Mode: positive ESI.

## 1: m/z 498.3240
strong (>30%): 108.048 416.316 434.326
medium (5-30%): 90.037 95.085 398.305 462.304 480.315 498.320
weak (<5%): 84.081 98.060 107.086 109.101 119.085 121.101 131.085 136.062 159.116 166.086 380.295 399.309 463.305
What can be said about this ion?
Ion C27H48NO5S+, likely [M+H]+ of C27H47NO5S; structure open. Likely class: Steroids and steroid derivatives. (p = 0.93). Retention 239 s.
Peak assignments: 84.081 C5H10N+; 90.037 C3H8NS+; 95.085 C7H11+; 107.086 C8H11+; 108.048 C3H10NOS+; 119.085 C9H11+; 131.085 C10H11+; 398.305 C26H40NO2+; 416.316 C26H42NO3+ (CH6O2S lost); 434.326 C26H44NO4+ (CH4OS lost); 462.304 C27H44NO3S+ (2 H2O lost); 480.315 C27H46NO4S+ (H2O lost); 498.320 precursor
Candidates for C27H47NO5S [M+H]+, with the chance of each: CC(CCC(=O)NCCS(C)=O)C1CCC2C3C(O)CC4CC(O)CCC4(C)C3CC(O)C12C (0.19); CC(CCC(=O)NCCS(C)=O)C1CCC2C3C(O)C(O)C4CC(O)CCC4(C)C3CCC12C (in silico) (0.11); none of these (0.70)

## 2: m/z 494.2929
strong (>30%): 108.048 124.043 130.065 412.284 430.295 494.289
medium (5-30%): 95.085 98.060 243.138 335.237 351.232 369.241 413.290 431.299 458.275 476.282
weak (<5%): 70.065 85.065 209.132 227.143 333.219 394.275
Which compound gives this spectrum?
Best ion formula, uncertain: C27H44NO5S+. Likely class: Steroids and steroid derivatives. (p = 0.80). Retention 240 s.
Peak assignments: 95.085 C7H11+; 98.060 C5H8NO+; 108.048 C3H10NOS+; 124.043 C3H10NO2S+; 130.065 C9H8N+; 227.143 C16H19O+; 243.138 C16H19O2+; 335.237 C24H31O+; 351.232 C24H31O2+; 369.241 C24H33O3+; 412.284 C26H38NO3+ (CH6O2S lost); 430.295 C26H40NO4+ (CH4OS lost); 476.282 C27H42NO4S+ (H2O lost); 494.289 precursor
Candidates for C27H43NO5S [M+H]+, with the chance of each: CC(CCC(=O)NCCS(C)=O)C1CCC2C3C(=O)CC4CC(O)CCC4(C)C3CC(=O)C12C (in silico) (0.13); none of these (0.87)

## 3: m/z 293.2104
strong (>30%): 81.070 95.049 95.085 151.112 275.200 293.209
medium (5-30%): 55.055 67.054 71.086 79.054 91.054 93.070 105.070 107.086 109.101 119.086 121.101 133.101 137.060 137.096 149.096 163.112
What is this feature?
Unknown. Retention 241 s.

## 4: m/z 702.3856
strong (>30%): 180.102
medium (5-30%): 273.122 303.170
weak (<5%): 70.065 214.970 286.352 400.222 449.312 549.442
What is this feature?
No confident match or formula. Retention 242 s.

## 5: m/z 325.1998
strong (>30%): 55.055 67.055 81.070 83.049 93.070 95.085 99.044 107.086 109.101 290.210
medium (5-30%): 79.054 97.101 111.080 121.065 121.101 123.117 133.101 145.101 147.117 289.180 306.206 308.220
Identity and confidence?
No annotation. Retention 242 s.

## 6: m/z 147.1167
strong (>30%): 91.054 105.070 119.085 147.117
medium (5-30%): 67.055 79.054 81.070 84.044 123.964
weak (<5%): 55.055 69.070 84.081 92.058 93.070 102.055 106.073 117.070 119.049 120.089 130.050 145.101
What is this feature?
The ion is C11H15+. Possibly formed in the source. (p = 1.00). Retention 242 s.
Peak assignments: 55.055 C4H7+ (C7H8 lost); 67.055 C5H7+ (C6H8 lost); 69.070 C5H9+ (C6H6 lost); 79.054 C6H7+ (C5H8 lost); 81.070 C6H9+ (C5H6 lost); 91.054 C7H7+ (C4H8 lost); 93.070 C7H9+ (C4H6 lost); 105.070 C8H9+ (C3H6 lost); 119.085 C9H11+ (C2H4 lost); 147.117 precursor

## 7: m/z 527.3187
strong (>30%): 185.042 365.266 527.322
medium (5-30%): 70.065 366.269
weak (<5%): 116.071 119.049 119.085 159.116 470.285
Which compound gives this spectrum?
Ion C26H48NaO9+, likely [M+Na]+ of C26H48O9; structure open. (p = 0.91). Retention 242 s.
Peak assignments: 185.042 C6H10NaO5+; 365.266 C20H38NaO4+; 527.322 precursor

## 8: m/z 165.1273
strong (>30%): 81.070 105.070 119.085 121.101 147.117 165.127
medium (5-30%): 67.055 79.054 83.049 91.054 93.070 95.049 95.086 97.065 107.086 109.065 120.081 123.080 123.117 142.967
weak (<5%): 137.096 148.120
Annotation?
Level 4: C11H17O+. Retention 243 s.
Peak assignments: 67.055 C5H7+ (C6H10O lost); 79.054 C6H7+ (C5H10O lost); 81.070 C6H9+ (C5H8O lost); 83.049 C5H7O+ (C6H10 lost); 91.054 C7H7+ (C4H10O lost); 93.070 C7H9+ (C4H8O lost); 95.049 C6H7O+ (C5H10 lost); 95.086 C7H11+ (C4H6O lost); 97.065 C6H9O+ (C5H8 lost); 105.070 C8H9+ (C3H8O lost); 107.086 C8H11+ (C3H6O lost); 109.065 C7H9O+ (C4H8 lost); 119.085 C9H11+ (C2H6O lost); 121.101 C9H13+ (C2H4O lost); 123.080 C8H11O+ (C3H6 lost); 123.117 C9H15+ (C2H2O lost); 137.096 C9H13O+ (C2H4 lost); 147.117 C11H15+ (H2O lost); 165.127 precursor

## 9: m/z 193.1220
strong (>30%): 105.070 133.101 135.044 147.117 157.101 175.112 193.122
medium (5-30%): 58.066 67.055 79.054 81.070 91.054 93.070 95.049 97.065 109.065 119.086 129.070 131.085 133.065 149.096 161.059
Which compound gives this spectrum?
The ion is C12H17O2+. (p = 1.00). Retention 243 s.
Peak assignments: 67.055 C5H7+; 79.054 C6H7+; 81.070 C6H9+; 91.054 C7H7+; 93.070 C7H9+; 95.049 C6H7O+ (C6H10O lost); 97.065 C6H9O+ (C6H8O lost); 105.070 C8H9+ (C4H8O2 lost); 109.065 C7H9O+ (C5H8O lost); 119.086 C9H11+ (C3H6O2 lost); 129.070 C10H9+ (C2H8O2 lost); 131.085 C10H11+ (C2H6O2 lost); 133.065 C9H9O+ (C3H8O lost); 133.101 C10H13+ (C2H4O2 lost); 135.044 C8H7O2+ (C4H10 lost); 147.117 C11H15+ (CH2O2 lost); 149.096 C10H13O+ (C2H4O lost); 157.101 C12H13+ (2 H2O lost); 175.112 C12H15O+ (H2O lost); 193.122 precursor

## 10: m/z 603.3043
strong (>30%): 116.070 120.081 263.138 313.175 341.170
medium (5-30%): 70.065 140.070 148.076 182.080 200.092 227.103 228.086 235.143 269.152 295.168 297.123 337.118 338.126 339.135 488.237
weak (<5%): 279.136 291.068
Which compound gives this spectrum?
Ion C30H43N4O9+, likely [M+H]+ of C30H42N4O9; structure open. (p = 0.90). Retention 243 s.
Peak assignments: 70.065 C4H8N+; 116.070 C5H10NO2+; 120.081 C8H10N+; 140.070 C7H10NO2+; 148.076 C9H10NO+; 182.080 C9H12NO3+; 200.092 C9H14NO4+; 227.103 C10H15N2O4+; 228.086 C10H14NO5+; 263.138 C14H19N2O3+; 295.168 C20H23O2+; 297.123 C17H17N2O3+; 313.175 C15H25N2O5+; 337.118 C19H17N2O4+; 341.170 C16H25N2O6+

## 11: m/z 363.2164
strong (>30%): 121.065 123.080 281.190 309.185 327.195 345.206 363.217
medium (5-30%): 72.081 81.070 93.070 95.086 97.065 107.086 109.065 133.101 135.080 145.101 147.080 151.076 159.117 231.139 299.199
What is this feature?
Ion C21H31O5+, likely [M+H]+ of C21H30O5; structure open. Likely class: Steroids and steroid derivatives. (p = 0.98). Retention 244 s.
Peak assignments: 81.070 C6H9+; 93.070 C7H9+; 95.086 C7H11+; 97.065 C6H9O+; 107.086 C8H11+; 109.065 C7H9O+; 121.065 C8H9O+; 123.080 C8H11O+; 133.101 C10H13+; 135.080 C9H11O+; 145.101 C11H13+; 147.080 C10H11O+; 151.076 C9H11O2+; 159.117 C12H15+; 231.139 C15H19O2+; 281.190 C20H25O+ (CH6O4 lost); 299.199 C20H27O2+ (CH2O2 + H2O lost); 309.185 C21H25O2+ (3 H2O lost); 327.195 C21H27O3+ (2 H2O lost); 345.206 C21H29O4+ (H2O lost); 363.217 precursor
Candidates for C21H30O5 [M+H]+, with the chance of each: Hydrocortisone, CC12CCC(=O)C=C1CCC1C2C(O)CC2(C)C1CCC2(O)C(=O)CO (0.13); 6-Hydroxycorticosterone, CC12CCC(=O)C=C1C(O)CC1C2C(O)CC2(C)C(C(=O)CO)CCC12 (0.07); CC12CCC(=O)C=C1CCC1C2C(O)CC2(C=O)C(C(O)CO)CCC12 (0.06); CC12CCC(=O)C=C1CCC1C2C(O)CC2(C)C(C(=O)C(O)O)CCC12 (0.05); none of these (0.69)

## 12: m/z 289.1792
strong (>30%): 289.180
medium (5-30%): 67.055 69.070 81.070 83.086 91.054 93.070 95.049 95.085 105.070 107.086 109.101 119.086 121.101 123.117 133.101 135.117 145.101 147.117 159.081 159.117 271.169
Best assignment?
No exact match. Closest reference: FA 18:4;O ([M+H-H2O]+ 275.2006), shifted by +13.9793 (+O -H2). Ion formula C18H25O3+. Suggests CH2 oxidized to a carbonyl. The formula is firmer than the structure. Retention 245 s.
Peak assignments: 67.055 C5H7+; 69.070 C5H9+; 81.070 C6H9+; 83.086 C6H11+; 91.054 C7H7+; 93.070 C7H9+; 95.049 C6H7O+; 95.085 C7H11+; 105.070 C8H9+; 107.086 C8H11+; 109.101 C8H13+; 119.086 C9H11+; 121.101 C9H13+; 123.117 C9H15+; 133.101 C10H13+; 135.117 C10H15+; 145.101 C11H13+; 147.117 C11H15+; 159.081 C11H11O+; 159.117 C12H15+; 271.169 C18H23O2+ (H2O lost); 289.180 precursor

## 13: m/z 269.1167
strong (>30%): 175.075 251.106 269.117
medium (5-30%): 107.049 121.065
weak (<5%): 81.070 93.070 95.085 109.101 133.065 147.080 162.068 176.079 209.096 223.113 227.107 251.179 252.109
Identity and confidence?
The ion is C17H17O3+. (p = 1.00). Retention 247 s.
Peak assignments: 81.070 C6H9+; 107.049 C7H7O+; 121.065 C8H9O+; 133.065 C9H9O+; 175.075 C11H11O2+ (C6H6O lost); 251.106 C17H15O2+ (H2O lost); 269.117 precursor

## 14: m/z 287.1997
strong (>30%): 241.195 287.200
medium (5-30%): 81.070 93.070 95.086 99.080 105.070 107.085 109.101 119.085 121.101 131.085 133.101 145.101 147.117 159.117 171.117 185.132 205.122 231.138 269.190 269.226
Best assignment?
The ion is C19H27O2+. (p = 1.00). Retention 247 s.
Peak assignments: 81.070 C6H9+; 93.070 C7H9+; 95.086 C7H11+; 99.080 C6H11O+; 105.070 C8H9+; 107.085 C8H11+; 109.101 C8H13+; 119.085 C9H11+; 121.101 C9H13+; 131.085 C10H11+; 133.101 C10H13+; 145.101 C11H13+; 147.117 C11H15+; 159.117 C12H15+; 171.117 C13H15+; 185.132 C14H17+; 205.122 C13H17O2+ (C6H10 lost); 231.138 C15H19O2+ (C4H8 lost); 241.195 C18H25+ (CH2O2 lost); 269.190 C19H25O+ (H2O lost); 287.200 precursor

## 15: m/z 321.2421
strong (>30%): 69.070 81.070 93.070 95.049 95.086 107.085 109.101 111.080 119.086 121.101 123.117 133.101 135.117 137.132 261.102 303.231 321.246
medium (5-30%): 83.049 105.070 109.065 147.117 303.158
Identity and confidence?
Not annotated. Retention 247 s.

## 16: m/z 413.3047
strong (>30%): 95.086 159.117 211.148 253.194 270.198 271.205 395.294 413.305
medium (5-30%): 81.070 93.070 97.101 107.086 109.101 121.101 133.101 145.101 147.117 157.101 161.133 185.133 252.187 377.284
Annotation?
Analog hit: Anhydroscymnol | CC(CCC1OCC1CO)C1CCC2C3C(O)CC4CC(O)CCC4(C)C3CC(O)C12C | [M+H-2H2O]+ | delta -2.0157 | -H2. Ion formula C27H41O3+. The formula is firmer than the structure. Retention 247 s.
Peak assignments: 107.086 C8H11+; 109.101 C8H13+; 121.101 C9H13+; 133.101 C10H13+; 145.101 C11H13+; 147.117 C11H15+; 157.101 C12H13+; 159.117 C12H15+; 161.133 C12H17+; 185.133 C14H17+; 211.148 C16H19+; 252.187 C19H24+•; 253.194 C19H25+; 271.205 C19H27O+; 377.284 C27H37O+ (2 H2O lost); 395.294 C27H39O2+ (H2O lost); 413.305 precursor

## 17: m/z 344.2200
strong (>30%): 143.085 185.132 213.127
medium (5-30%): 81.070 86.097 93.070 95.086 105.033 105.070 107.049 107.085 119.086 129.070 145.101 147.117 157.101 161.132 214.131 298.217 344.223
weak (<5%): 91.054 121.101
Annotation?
The ion is C21H30NO3+. (p = 0.93). Retention 248 s.
Peak assignments: 81.070 C6H9+; 86.097 C5H12N+; 91.054 C7H7+; 93.070 C7H9+; 95.086 C7H11+; 105.033 C7H5O+; 105.070 C8H9+; 107.049 C7H7O+; 107.085 C8H11+; 119.086 C9H11+; 121.101 C9H13+; 129.070 C10H9+; 143.085 C11H11+; 145.101 C11H13+; 147.117 C11H15+; 157.101 C12H13+; 161.132 C12H17+; 185.132 C14H17+; 213.127 C15H17O+; 298.217 C20H28NO+ (CH2O2 lost); 344.223 precursor

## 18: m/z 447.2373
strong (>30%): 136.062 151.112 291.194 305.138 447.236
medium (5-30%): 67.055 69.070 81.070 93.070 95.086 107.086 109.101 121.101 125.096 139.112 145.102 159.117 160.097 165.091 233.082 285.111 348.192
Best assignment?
The ion is C25H35O7+. (p = 0.91). Retention 248 s.
Peak assignments: 67.055 C5H7+; 69.070 C5H9+; 81.070 C6H9+; 93.070 C7H9+; 95.086 C7H11+; 107.086 C8H11+; 109.101 C8H13+; 121.101 C9H13+; 125.096 C8H13O+; 139.112 C9H15O+; 145.102 C11H13+; 151.112 C10H15O+; 159.117 C12H15+; 165.091 C10H13O2+; 233.082 C13H13O4+; 285.111 C17H17O4+; 305.138 C17H21O5+; 348.192 C20H28O5+•; 447.236 precursor

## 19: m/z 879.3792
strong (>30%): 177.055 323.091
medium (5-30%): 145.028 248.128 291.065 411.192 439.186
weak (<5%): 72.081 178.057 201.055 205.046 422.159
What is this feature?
Unknown. Retention 249 s.

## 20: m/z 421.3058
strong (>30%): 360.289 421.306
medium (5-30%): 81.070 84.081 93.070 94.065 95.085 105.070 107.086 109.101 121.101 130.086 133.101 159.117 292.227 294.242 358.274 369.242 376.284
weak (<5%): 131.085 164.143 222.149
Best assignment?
Ion C24H41N2O4+, likely [M+H]+ of C24H40N2O4; structure open. (p = 0.70). Retention 250 s.
Peak assignments: 81.070 C6H9+; 84.081 C5H10N+; 93.070 C7H9+; 94.065 C6H8N+; 95.085 C7H11+; 105.070 C8H9+; 107.086 C8H11+; 109.101 C8H13+; 121.101 C9H13+; 130.086 C6H12NO2+; 131.085 C10H11+; 133.101 C10H13+; 159.117 C12H15+; 164.143 C11H18N+; 222.149 C13H20NO2+; 292.227 C18H30NO2+; 294.242 C18H32NO2+; 358.274 C23H36NO2+ (CH5NO2 lost); 360.289 C23H38NO2+ (CH3NO2 lost); 376.284 C23H38NO3+ (CH3NO lost); 421.306 precursor

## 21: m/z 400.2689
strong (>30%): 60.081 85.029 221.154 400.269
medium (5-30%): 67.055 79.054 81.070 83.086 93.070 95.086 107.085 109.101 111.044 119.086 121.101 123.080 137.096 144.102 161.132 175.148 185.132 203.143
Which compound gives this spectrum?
CAR 14:2;O2, C21H37NO6, [M+H]+; acylcarnitine by its class-specific fragments. Retention 251 s.
Peak assignments: 60.081 C3H10N+; 67.055 C5H7+; 79.054 C6H7+; 81.070 C6H9+; 83.086 C6H11+; 85.029 C4H5O2+; 93.070 C7H9+; 95.086 C7H11+; 107.085 C8H11+; 109.101 C8H13+; 111.044 C6H7O2+; 119.086 C9H11+; 121.101 C9H13+; 123.080 C8H11O+; 137.096 C9H13O+; 144.102 C7H14NO2+; 161.132 C12H17+; 175.148 C13H19+; 185.132 C14H17+; 203.143 C14H19O+; 221.154 C14H21O2+; 400.269 precursor

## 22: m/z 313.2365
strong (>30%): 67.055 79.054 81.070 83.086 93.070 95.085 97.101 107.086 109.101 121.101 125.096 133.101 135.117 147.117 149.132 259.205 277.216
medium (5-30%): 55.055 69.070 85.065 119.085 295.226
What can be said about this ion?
The ion is C18H33O4+. (p = 1.00). Retention 251 s.
Peak assignments: 55.055 C4H7+; 67.055 C5H7+; 69.070 C5H9+; 79.054 C6H7+; 81.070 C6H9+; 83.086 C6H11+; 85.065 C5H9O+; 93.070 C7H9+; 95.085 C7H11+; 97.101 C7H13+; 107.086 C8H11+; 109.101 C8H13+; 119.085 C9H11+; 121.101 C9H13+; 125.096 C8H13O+; 133.101 C10H13+; 135.117 C10H15+; 147.117 C11H15+; 149.132 C11H17+; 259.205 C18H27O+ (3 H2O lost); 277.216 C18H29O2+ (2 H2O lost); 295.226 C18H31O3+ (H2O lost)

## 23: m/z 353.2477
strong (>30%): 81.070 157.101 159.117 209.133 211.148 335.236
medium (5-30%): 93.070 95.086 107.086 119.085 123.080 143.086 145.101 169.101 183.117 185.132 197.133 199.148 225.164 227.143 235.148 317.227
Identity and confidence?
The ion is C24H33O2+. Likely class: Steroids and steroid derivatives. Possibly formed in the source. (p = 0.99). Retention 252 s.
Peak assignments: 81.070 C6H9+; 93.070 C7H9+; 95.086 C7H11+; 107.086 C8H11+; 119.085 C9H11+; 123.080 C8H11O+; 143.086 C11H11+; 145.101 C11H13+; 157.101 C12H13+; 159.117 C12H15+; 169.101 C13H13+; 183.117 C14H15+; 185.132 C14H17+; 197.133 C15H17+; 199.148 C15H19+; 209.133 C16H17+; 211.148 C16H19+; 225.164 C17H21+; 227.143 C16H19O+; 235.148 C18H19+; 317.227 C24H29+ (2 H2O lost); 335.236 C24H31O+ (H2O lost)

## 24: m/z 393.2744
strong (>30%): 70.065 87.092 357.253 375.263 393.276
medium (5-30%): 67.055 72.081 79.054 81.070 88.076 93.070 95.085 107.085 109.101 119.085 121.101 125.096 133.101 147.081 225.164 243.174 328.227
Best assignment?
The ion is C22H37N2O4+. (p = 0.98). Retention 252 s.
Peak assignments: 67.055 C5H7+; 70.065 C4H8N+; 72.081 C4H10N+; 79.054 C6H7+; 81.070 C6H9+; 87.092 C4H11N2+; 88.076 C4H10NO+; 93.070 C7H9+; 95.085 C7H11+; 107.085 C8H11+; 109.101 C8H13+; 119.085 C9H11+; 121.101 C9H13+; 125.096 C8H13O+; 133.101 C10H13+; 147.081 C10H11O+; 243.174 C17H23O+; 328.227 C21H30NO2+ (CH7NO2 lost); 357.253 C22H33N2O2+ (2 H2O lost); 375.263 C22H35N2O3+ (H2O lost); 393.276 precursor

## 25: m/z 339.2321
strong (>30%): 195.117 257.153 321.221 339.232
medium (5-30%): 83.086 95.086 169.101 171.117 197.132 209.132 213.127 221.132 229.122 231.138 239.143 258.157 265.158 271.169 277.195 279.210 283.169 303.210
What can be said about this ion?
Best ion formula, uncertain: C23H31O2+. (p = 0.81). Retention 254 s.
Peak assignments: 83.086 C6H11+; 95.086 C7H11+; 169.101 C13H13+; 171.117 C13H15+; 195.117 C15H15+; 197.132 C15H17+; 209.132 C16H17+; 213.127 C15H17O+; 221.132 C17H17+; 229.122 C15H17O2+; 231.138 C15H19O2+; 239.143 C17H19O+; 257.153 C17H21O2+ (C6H10 lost); 265.158 C19H21O+ (C4H10O lost); 271.169 C18H23O2+ (C5H8 lost); 277.195 C21H25+ (C2H6O2 lost); 279.210 C21H27+ (C2H4O2 lost); 283.169 C19H23O2+ (C4H8 lost); 303.210 C23H27+ (2 H2O lost); 321.221 C23H29O+ (H2O lost); 339.232 precursor

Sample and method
Organism: Homo sapiens
Mass spectrometer: Q Exactive
Study design: A practice dataset for characterizing human fecal extracts. Feces were resuspended in different solvents (acetonitrile or methanol) at two concentrations (5 and 50), with solvent controls, blank injections, washes and a standard mix.
Preparation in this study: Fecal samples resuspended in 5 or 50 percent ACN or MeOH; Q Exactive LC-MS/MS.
Material: feces
Extract: 5% methanol
Project: Fecal characterization test dataset
MassIVE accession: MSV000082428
